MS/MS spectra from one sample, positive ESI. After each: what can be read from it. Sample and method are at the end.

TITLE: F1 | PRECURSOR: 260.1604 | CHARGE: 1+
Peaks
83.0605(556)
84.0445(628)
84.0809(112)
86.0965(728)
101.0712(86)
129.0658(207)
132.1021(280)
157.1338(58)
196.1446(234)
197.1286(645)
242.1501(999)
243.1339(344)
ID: Ion C11H22N3O4+, likely [M+H]+ of C11H21N3O4; structure open. Class: Carboxylic acids and derivatives. Estimated probability 0.99. Eluted at 3.1 min.
Peak assignments: 243.1339 C11H19N2O4+ loss of NH3 | 242.1501 C11H20N3O3+ loss of H2O | 197.1286 C10H17N2O2+ loss of CH5NO2 | 196.1446 C10H18N3O+ loss of CH2O2 + H2O | 157.1338 C8H17N2O+ | 132.1021 C6H14NO2+ | 129.0658 C5H9N2O2+ | 101.0712 C4H9N2O+ | 86.0965 C5H12N+ | 84.0809 C5H10N+ | 84.0445 C4H6NO+ | 83.0605 C4H7N2+
Ranked candidates for C11H21N3O4 [M+H]+: Gln-Ile, CCC(C)C(NC(=O)C(N)CCC(N)=O)C(=O)O (10%) | Gln-Leu, CC(C)CC(NC(=O)C(N)CCC(N)=O)C(=O)O (6%) | other (84%)

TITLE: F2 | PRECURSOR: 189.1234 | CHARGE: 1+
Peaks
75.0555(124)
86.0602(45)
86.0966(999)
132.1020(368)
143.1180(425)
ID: Ion C8H17N2O3+, likely [M+H]+ of C8H16N2O3; structure open. Class: Carboxylic acids and derivatives. Estimated probability 0.97. Eluted at 3.1 min.
Peak assignments: 143.1180 C7H15N2O+ loss of CH2O2 | 132.1020 C6H14NO2+ loss of C2H3NO | 86.0966 C5H12N+ | 86.0602 C4H8NO+ | 75.0555 C2H7N2O+
Ranked candidates for C8H16N2O3 [M+H]+: Gly-Ile, CCC(C)C(NC(=O)CN)C(=O)O (12%) | Gly-Leu, CC(C)CC(NC(=O)CN)C(=O)O (12%) | other (76%)

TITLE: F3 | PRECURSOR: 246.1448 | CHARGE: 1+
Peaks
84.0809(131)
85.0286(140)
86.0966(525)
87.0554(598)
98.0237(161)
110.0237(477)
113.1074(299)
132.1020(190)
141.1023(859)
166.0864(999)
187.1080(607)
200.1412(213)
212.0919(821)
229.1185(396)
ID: Ion C10H20N3O4+, likely [M+H]+ of C10H19N3O4; structure open. Class: Carboxylic acids and derivatives. Estimated probability 0.99. Eluted at 3.2 min.
Peak assignments: 229.1185 C10H17N2O4+ loss of NH3 | 187.1080 C8H15N2O3+ loss of C2H5NO | 166.0864 C9H12NO2+ loss of CH8N2O2 | 141.1023 C7H13N2O+ | 132.1020 C6H14NO2+ | 113.1074 C6H13N2+ | 110.0237 C5H4NO2+ | 98.0237 C4H4NO2+ | 87.0554 C3H7N2O+ | 86.0966 C5H12N+ | 85.0286 C4H5O2+ | 84.0809 C5H10N+
Ranked candidates for C10H19N3O4 [M+H]+: Asparaginyl-Isoleucine, CCC(C)C(NC(=O)C(N)CC(N)=O)C(=O)O (18%) | Asn-Leu, CC(C)CC(NC(=O)C(N)CC(N)=O)C(=O)O (4%) | other (78%)

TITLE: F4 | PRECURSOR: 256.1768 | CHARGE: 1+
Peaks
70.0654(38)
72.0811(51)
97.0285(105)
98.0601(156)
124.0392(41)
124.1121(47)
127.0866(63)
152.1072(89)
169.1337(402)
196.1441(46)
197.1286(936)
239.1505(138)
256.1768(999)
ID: Ion C11H22N5O2+, likely [M+H]+ of C11H21N5O2; structure open. Class: Carboxylic acids and derivatives. Estimated probability 0.98. Eluted at 3.2 min.
Peak assignments: 256.1768 C11H22N5O2+ (precursor) | 239.1505 C11H19N4O2+ loss of NH3 | 197.1286 C10H17N2O2+ loss of CH5N3 | 196.1441 C10H18N3O+ loss of CH4N2O | 169.1337 C9H17N2O+ loss of C2H5N3O | 152.1072 C9H14NO+ | 127.0866 C6H11N2O+ | 124.1121 C8H14N+ | 124.0392 C6H6NO2+ | 98.0601 C5H8NO+ | 97.0285 C5H5O2+ | 72.0811 C4H10N+ | 70.0654 C4H8N+
Ranked candidates for C11H21N5O2 [M+H]+: CC(C)C1NC(=O)C(CCCNC(=N)N)NC1=O (in silico) (20%) | other (80%)

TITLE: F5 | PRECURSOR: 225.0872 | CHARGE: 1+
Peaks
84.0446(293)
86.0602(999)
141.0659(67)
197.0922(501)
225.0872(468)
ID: Ion formula C10H13N2O4+; adduct and structure open. Class: Carboxylic acids and derivatives. Estimated probability 1.00. Eluted at 3.2 min.
Peak assignments: 225.0872 C10H13N2O4+ (precursor) | 197.0922 C9H13N2O3+ loss of CO | 141.0659 C6H9N2O2+ loss of C4H4O2 | 86.0602 C4H8NO+ | 84.0446 C4H6NO+

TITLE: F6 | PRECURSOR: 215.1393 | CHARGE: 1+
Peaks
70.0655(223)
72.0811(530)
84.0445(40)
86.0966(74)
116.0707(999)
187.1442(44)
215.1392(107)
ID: Putatively Valylproline (C10H18N2O3, [M+H]+): C1(C(=O)O)CCCN1C(=O)C(N)C(C)C. Compound class: Carboxylic acids and derivatives. Eluted at 3.3 min.
Peak assignments: 215.1392 C10H19N2O3+ (precursor) | 116.0707 C5H10NO2+ (piece *N1CCCC1C(=O)O) | 86.0966 C5H12N+ | 84.0445 C4H6NO+ | 72.0811 C4H10N+ valine immonium | 70.0655 C4H8N+ pyrrolinium (proline/pyrrolidine immonium)

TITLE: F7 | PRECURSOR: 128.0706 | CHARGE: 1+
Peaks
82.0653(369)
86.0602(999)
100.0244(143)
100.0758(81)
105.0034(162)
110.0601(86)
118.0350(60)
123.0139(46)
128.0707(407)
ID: Ion formula C6H10NO2+; adduct and structure open. Estimated probability 0.99. Eluted at 3.3 min.
Peak assignments: 128.0707 C6H10NO2+ (precursor) | 110.0601 C6H8NO+ loss of H2O | 100.0758 C5H10NO+ loss of CO | 86.0602 C4H8NO+ loss of C2H2O | 82.0653 C5H8N+ loss of CH2O2

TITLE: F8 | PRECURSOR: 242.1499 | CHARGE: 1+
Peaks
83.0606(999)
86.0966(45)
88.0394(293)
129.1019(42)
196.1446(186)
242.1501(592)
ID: Ion formula C11H20N3O3+; adduct and structure open. Class: Carboxylic acids and derivatives. Estimated probability 0.99. Eluted at 3.4 min.
Peak assignments: 242.1501 C11H20N3O3+ (precursor) | 196.1446 C10H18N3O+ loss of CH2O2 | 129.1019 C6H13N2O+ | 88.0394 C3H6NO2+ | 86.0966 C5H12N+ | 83.0606 C4H7N2+

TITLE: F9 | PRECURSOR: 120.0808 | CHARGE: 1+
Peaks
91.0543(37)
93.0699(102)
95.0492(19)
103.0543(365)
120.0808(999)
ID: Ion formula C8H10N+; adduct and structure open. Estimated probability 1.00. Eluted at 3.5 min.
Peak assignments: 120.0808 C8H10N+ (precursor) | 103.0543 C8H7+ loss of NH3 | 93.0699 C7H9+ loss of HCN | 91.0543 C7H7+ loss of CH3N

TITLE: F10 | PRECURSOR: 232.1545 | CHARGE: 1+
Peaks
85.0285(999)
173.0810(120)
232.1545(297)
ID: acylcarnitine; CAR 4:0; C11H21NO4; [M+H]+. Eluted at 3.5 min.
Peak assignments: 232.1545 C11H22NO4+ (precursor) | 173.0810 C8H13O4+ loss of C3H9N | 85.0285 C4H5O2+

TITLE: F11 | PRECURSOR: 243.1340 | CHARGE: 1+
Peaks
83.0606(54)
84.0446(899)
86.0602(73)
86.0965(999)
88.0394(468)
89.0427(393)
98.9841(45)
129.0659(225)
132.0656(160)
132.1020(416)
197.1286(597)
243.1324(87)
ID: Ion C11H19N2O4+, likely [M+H]+ of C11H18N2O4; structure open. Class: Carboxylic acids and derivatives. Estimated probability 0.80. Eluted at 3.6 min.
Peak assignments: 243.1324 C11H19N2O4+ (precursor) | 197.1286 C10H17N2O2+ loss of CH2O2 | 132.1020 C6H14NO2+ | 132.0656 C5H10NO3+ | 129.0659 C5H9N2O2+ | 88.0394 C3H6NO2+ | 86.0965 C5H12N+ | 86.0602 C4H8NO+ | 84.0446 C4H6NO+ | 83.0606 C4H7N2+
Ranked candidates for C11H18N2O4 [M+H]+: 3-(5-butan-2-yl-3,6-dioxopiperazin-2-yl)propanoic acid, CCC(C)C1NC(=O)C(CCC(=O)O)NC1=O (6%) | PyroglutamylIsoleucine, CCC(C)C(NC(=O)C1CCC(=O)N1)C(=O)O (6%) | Pyroglutamylleucine, CC(C)CC(NC(=O)C1CCC(=O)N1)C(=O)O (5%) | other (83%)

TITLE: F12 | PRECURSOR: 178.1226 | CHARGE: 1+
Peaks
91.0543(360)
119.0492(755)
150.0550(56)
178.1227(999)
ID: Ion formula C11H16NO+; adduct and structure open. Estimated probability 1.00. Eluted at 3.6 min.
Peak assignments: 178.1227 C11H16NO+ (precursor) | 119.0492 C8H7O+ loss of C3H9N | 91.0543 C7H7+ loss of C4H9NO
Ranked candidates for C11H16NO [M]+: [(E)-2-(4-hydroxyphenyl)ethenyl]-trimethylazanium, C[N+](C)(C)C=Cc1ccc(O)cc1 (12%) | trimethyl(phenacyl)azanium, C[N+](C)(C)CC(=O)c1ccccc1 (10%) | trimethyl-(4-methylbenzoyl)azanium, Cc1ccc(C(=O)[N+](C)(C)C)cc1 (6%) | (2-formylphenyl)methyl-trimethylazanium, C[N+](C)(C)Cc1ccccc1C=O (5%) | other (67%)

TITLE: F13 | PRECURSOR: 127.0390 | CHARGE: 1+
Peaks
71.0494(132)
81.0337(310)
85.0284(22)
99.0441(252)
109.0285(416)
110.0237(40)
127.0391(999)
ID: Level 3: related to the [M+H]+ ion of patulin, O=C1C=C2C(=CCOC2O)O1, with -CO (-27.9949 Da). (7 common, 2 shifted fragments) Ion C6H7O3+, neutral C6H6O3. Treat the relationship as a lead only. Eluted at 3.6 min.
Peak assignments: 127.0391 C6H7O3+ (precursor) | 109.0285 C6H5O2+ loss of H2O | 99.0441 C5H7O2+ loss of CO | 85.0284 C4H5O2+ loss of C2H2O | 81.0337 C5H5O+ loss of CH2O2 | 71.0494 C4H7O+ loss of C2O2

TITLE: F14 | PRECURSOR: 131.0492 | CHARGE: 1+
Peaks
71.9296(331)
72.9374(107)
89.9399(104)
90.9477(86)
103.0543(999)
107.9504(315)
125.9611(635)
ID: [M+H-H2O]+, C9H8O2, O=C(O)C=Cc1ccccc1, Cinnamic acid [level 2]. Belongs to Phenylpropanoids and polyketides > Cinnamic acids and derivatives. Eluted at 3.6 min.
Peak assignments: 103.0543 C8H7+ loss of CO

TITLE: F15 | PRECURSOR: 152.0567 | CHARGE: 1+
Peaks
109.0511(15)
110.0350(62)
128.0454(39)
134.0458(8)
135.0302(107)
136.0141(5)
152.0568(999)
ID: C5H5N5O, seen as [M+H]+. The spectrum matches guanine, Nc1nc(O)c2[nH]cnc2n1 (MSI level 2). Class: Organoheterocyclic compounds / Imidazopyrimidines. Eluted at 3.6 min.
Peak assignments: 152.0568 C5H6N5O+ (precursor) | 135.0302 C5H3N4O+ loss of NH3 | 134.0458 C5H4N5+ loss of H2O | 110.0350 C4H4N3O+ loss of CH2N2 | 109.0511 C4H5N4+ loss of HNCO

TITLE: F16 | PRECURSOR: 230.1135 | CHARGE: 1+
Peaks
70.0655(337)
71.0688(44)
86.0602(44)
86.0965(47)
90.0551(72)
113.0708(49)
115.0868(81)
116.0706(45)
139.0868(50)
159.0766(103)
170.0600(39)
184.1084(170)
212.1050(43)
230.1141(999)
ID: Ion formula C9H16N3O4+; adduct and structure open. Class: Carboxylic acids and derivatives. Estimated probability 0.99. Eluted at 3.8 min.
Peak assignments: 230.1141 C9H16N3O4+ (precursor) | 184.1084 C8H14N3O2+ loss of CH2O2 | 159.0766 C6H11N2O3+ loss of C3H5NO | 139.0868 C7H11N2O+ loss of C2H5NO3 | 116.0706 C5H10NO2+ | 115.0868 C5H11N2O+ | 113.0708 C5H9N2O+ | 90.0551 C3H8NO2+ | 86.0965 C5H12N+ | 86.0602 C4H8NO+ | 70.0655 C4H8N+

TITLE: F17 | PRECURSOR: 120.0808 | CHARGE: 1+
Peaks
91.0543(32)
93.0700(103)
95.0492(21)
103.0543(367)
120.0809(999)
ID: Ion formula C8H10N+; adduct and structure open. Class: Organonitrogen compounds. Estimated probability 1.00. Eluted at 3.9 min.
Peak assignments: 120.0809 C8H10N+ (precursor) | 103.0543 C8H7+ loss of NH3 | 93.0700 C7H9+ loss of HCN | 91.0543 C7H7+ loss of CH3N

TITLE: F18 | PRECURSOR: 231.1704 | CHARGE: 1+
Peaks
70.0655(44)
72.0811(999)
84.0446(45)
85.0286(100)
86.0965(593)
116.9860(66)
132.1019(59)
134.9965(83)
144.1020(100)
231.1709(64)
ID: [M+H]+ of C11H22N2O3. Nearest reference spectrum ValylIsoleucine, CCC(C)C(NC(=O)C(N)C(C)C)C(=O)O; the fit is partial, so an isomer is as likely. Belongs to Carboxylic acids and derivatives. Eluted at 4.0 min.
Peak assignments: 231.1709 C11H23N2O3+ (precursor) | 132.1019 C6H14NO2+ loss of C5H9NO | 86.0965 C5H12N+ | 72.0811 C4H10N+ | 70.0655 C4H8N+

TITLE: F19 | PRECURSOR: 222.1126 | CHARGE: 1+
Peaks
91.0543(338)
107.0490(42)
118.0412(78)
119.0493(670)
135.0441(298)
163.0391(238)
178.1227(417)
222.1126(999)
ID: Ion formula C12H16NO3+; adduct and structure open. Estimated probability 1.00. Eluted at 4.0 min.
Peak assignments: 222.1126 C12H16NO3+ (precursor) | 178.1227 C11H16NO+ loss of CO2 | 163.0391 C9H7O3+ loss of C3H9N | 135.0441 C8H7O2+ loss of C4H9NO | 119.0493 C8H7O+ | 118.0412 C8H6O+• | 107.0490 C7H7O+ | 91.0543 C7H7+

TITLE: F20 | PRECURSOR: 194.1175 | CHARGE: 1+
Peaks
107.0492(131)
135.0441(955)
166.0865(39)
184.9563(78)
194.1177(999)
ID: Ion formula C11H16NO2+; adduct and structure open. Estimated probability 0.99. Eluted at 4.0 min.
Peak assignments: 194.1177 C11H16NO2+ (precursor) | 166.0865 C9H12NO2+ loss of C2H4 | 135.0441 C8H7O2+ loss of C3H9N | 107.0492 C7H7O+ loss of C4H9NO

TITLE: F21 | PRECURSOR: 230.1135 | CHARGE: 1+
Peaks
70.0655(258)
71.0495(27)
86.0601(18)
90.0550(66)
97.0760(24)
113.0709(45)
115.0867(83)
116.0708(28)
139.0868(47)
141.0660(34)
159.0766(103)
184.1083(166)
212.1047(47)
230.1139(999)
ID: Ion formula C9H16N3O4+; adduct and structure open. Class: Carboxylic acids and derivatives. Estimated probability 0.99. Eluted at 4.3 min.
Peak assignments: 230.1139 C9H16N3O4+ (precursor) | 184.1083 C8H14N3O2+ loss of CH2O2 | 159.0766 C6H11N2O3+ loss of C3H5NO | 141.0660 C6H9N2O2+ loss of C3H7NO2 | 139.0868 C7H11N2O+ loss of C2H5NO3 | 116.0708 C5H10NO2+ | 115.0867 C5H11N2O+ | 113.0709 C5H9N2O+ | 97.0760 C5H9N2+ | 90.0550 C3H8NO2+ | 86.0601 C4H8NO+ | 71.0495 C4H7O+ | 70.0655 C4H8N+

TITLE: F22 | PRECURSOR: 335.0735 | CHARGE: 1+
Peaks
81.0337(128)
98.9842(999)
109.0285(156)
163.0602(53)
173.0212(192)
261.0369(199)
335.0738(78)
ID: Ion C9H20O11P+, likely [M+H]+ of C9H19O11P; structure open. Class: Glycerophospholipids. Estimated probability 1.00. Eluted at 4.3 min.
Peak assignments: 335.0738 C9H20O11P+ (precursor) | 261.0369 C6H14O9P+ loss of C3H6O2 | 173.0212 C3H10O6P+ | 163.0602 C6H11O5+ | 109.0285 C6H5O2+ | 98.9842 H4O4P+ | 81.0337 C5H5O+
Ranked candidates for C9H19O11P [M+H]+: Glycerylphosphoinositol, O=P(O)(OCC(O)CO)OC1C(O)C(O)C(O)C(O)C1O (39%) | O=P(O)(OCC(O)CO)OC1OC(CO)C(O)C(O)C1O (4%) | O=P(O)(OC(CO)CO)OC1C(O)C(O)C(O)C(O)C1O (in silico) (3%) | other (54%)

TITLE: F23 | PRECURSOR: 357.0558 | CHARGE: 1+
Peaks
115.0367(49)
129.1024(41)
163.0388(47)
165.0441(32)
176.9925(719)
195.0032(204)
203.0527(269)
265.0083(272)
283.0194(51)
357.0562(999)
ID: Ion C9H19NaO11P+, likely [M+Na]+ of C9H19O11P; structure open. Estimated probability 0.99. Eluted at 4.4 min.
Peak assignments: 357.0562 C9H19NaO11P+ (precursor) | 283.0194 C6H13NaO9P+ loss of C3H6O2 | 265.0083 C6H11NaO8P+ loss of C3H8O3 | 203.0527 C6H12NaO6+ | 195.0032 C3H9NaO6P+ | 176.9925 C3H7NaO5P+ | 163.0388 C9H7O3+ | 115.0367 C3H8NaO3+
Ranked candidates for C9H19O11P [M+Na]+: Glycerylphosphoinositol, O=P(O)(OCC(O)CO)OC1C(O)C(O)C(O)C(O)C1O (40%) | O=P(O)(OC(CO)CO)OC1C(O)C(O)C(O)C(O)C1O (in silico) (5%) | O=P(O)(OCC(O)CO)OC1OC(CO)C(O)C(O)C1O (4%) | other (51%)

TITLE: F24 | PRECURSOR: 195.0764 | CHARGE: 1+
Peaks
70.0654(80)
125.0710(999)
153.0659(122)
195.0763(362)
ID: Ion formula C9H11N2O3+; adduct and structure open. Estimated probability 0.98. Eluted at 4.4 min.
Peak assignments: 195.0763 C9H11N2O3+ (precursor) | 153.0659 C7H9N2O2+ loss of C2H2O | 125.0710 C6H9N2O+ loss of C3H2O2 | 70.0654 C4H8N+

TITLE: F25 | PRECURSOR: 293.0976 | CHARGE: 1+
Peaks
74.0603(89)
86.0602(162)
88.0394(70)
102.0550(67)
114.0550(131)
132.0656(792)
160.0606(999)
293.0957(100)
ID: C10H16N2O8, seen as [M+H]+. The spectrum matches EDTA, O=C(O)CN(CCN(CC(=O)O)CC(=O)O)CC(=O)O (MSI level 2). (Organic acids and derivatives > Carboxylic acids and derivatives). Eluted at 4.5 min.
Peak assignments: 293.0957 C10H17N2O8+ (precursor) | 160.0606 C6H10NO4+ (piece *CCN(CC(=O)O)CC(=O)O) | 132.0656 C5H10NO3+ | 114.0550 C5H8NO2+ | 102.0550 C4H8NO2+ | 88.0394 C3H6NO2+ | 86.0602 C4H8NO+ | 74.0603 C3H8NO+

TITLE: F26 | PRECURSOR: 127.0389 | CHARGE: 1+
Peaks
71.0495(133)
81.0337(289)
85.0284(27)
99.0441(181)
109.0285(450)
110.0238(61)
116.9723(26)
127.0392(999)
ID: Ion formula C6H7O3+; adduct and structure open. Estimated probability 1.00. Eluted at 4.7 min.
Peak assignments: 127.0392 C6H7O3+ (precursor) | 109.0285 C6H5O2+ loss of H2O | 99.0441 C5H7O2+ loss of CO | 85.0284 C4H5O2+ loss of C2H2O | 81.0337 C5H5O+ loss of CH2O2 | 71.0495 C4H7O+ loss of C2O2

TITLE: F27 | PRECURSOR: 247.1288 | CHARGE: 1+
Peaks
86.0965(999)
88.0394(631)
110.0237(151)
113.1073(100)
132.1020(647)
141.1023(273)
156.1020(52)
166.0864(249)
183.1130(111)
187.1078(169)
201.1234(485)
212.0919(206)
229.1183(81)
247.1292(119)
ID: [M+H]+ of aspartylleucine (C10H18N2O5); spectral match. CC(C)CC(NC(=O)C(N)CC(=O)O)C(=O)O No standard was run, so an isomer is possible. (Organic acids and derivatives > Carboxylic acids and derivatives). Eluted at 4.9 min.
Peak assignments: 247.1292 C10H19N2O5+ (precursor) | 229.1183 C10H17N2O4+ loss of H2O | 212.0919 C10H14NO4+ loss of H2O + NH3 | 201.1234 C9H17N2O3+ loss of CH2O2 | 187.1078 C8H15N2O3+ loss of C2H4O2 | 183.1130 C9H15N2O2+ loss of CH2O2 + H2O | 166.0864 C9H12NO2+ loss of CH7NO3 | 156.1020 C8H14NO2+ loss of C2H5NO3 | 141.1023 C7H13N2O+ | 132.1020 C6H14NO2+ | 113.1073 C6H13N2+ | 110.0237 C5H4NO2+ | 88.0394 C3H6NO2+ | 86.0965 C5H12N+

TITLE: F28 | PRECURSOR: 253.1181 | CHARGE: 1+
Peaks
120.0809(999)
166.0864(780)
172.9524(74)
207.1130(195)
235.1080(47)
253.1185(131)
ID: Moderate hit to Ser-phe, NC(CO)C(=O)NC(Cc1ccccc1)C(=O)O; C12H16N2O4 as [M+H]+. The formula is firmer than the structure. (Organic acids and derivatives / Carboxylic acids and derivatives). Eluted at 5.1 min.
Peak assignments: 253.1185 C12H17N2O4+ (precursor) | 235.1080 C12H15N2O3+ loss of H2O | 207.1130 C11H15N2O2+ loss of CH2O2 | 166.0864 C9H12NO2+ loss of C3H5NO2 | 120.0809 C8H10N+

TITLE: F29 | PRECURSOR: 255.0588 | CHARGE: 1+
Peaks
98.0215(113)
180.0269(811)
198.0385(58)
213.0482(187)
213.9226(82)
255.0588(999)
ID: Ion C8H12N2NaO6+, likely [M+Na]+ of C8H12N2O6; structure open. Class: Carboxylic acids and derivatives. Estimated probability 1.00. Eluted at 5.6 min.
Peak assignments: 255.0588 C8H12N2NaO6+ (precursor) | 213.0482 C6H10N2NaO5+ loss of C2H2O | 180.0269 C6H7NNaO4+ loss of C2H5NO2 | 98.0215 C2H5NNaO2+
Ranked candidates for C8H12N2O6 [M+Na]+: 3-acetamido-4-(carboxymethylamino)-4-oxobutanoic acid, CC(=O)NC(CC(=O)O)C(=O)NCC(=O)O (33%) | CC(=O)NC(CC(=O)NCC(=O)O)C(=O)O (in silico) (14%) | other (53%)

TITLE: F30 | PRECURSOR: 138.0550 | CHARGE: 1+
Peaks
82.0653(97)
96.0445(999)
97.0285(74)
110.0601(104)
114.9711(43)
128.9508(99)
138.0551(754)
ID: Ion formula C7H8NO2+; adduct and structure open. Possibly formed in the source. Estimated probability 0.99. Eluted at 5.8 min.
Peak assignments: 138.0551 C7H8NO2+ (precursor) | 110.0601 C6H8NO+ loss of CO | 97.0285 C5H5O2+ loss of C2H3N | 96.0445 C5H6NO+ loss of C2H2O | 82.0653 C5H8N+ loss of C2O2

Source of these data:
Organism or sample type: Penicillium
Acquired on: Q Exactive
Study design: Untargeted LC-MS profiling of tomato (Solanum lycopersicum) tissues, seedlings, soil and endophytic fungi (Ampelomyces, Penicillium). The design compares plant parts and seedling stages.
Time: 1 week
Extract: methanol-water (1:1)
Material: fungal Mycelia
Method: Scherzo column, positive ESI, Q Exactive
Project: Tomato Endophyte Positive Mode
Tags: Tomato, Endophyte
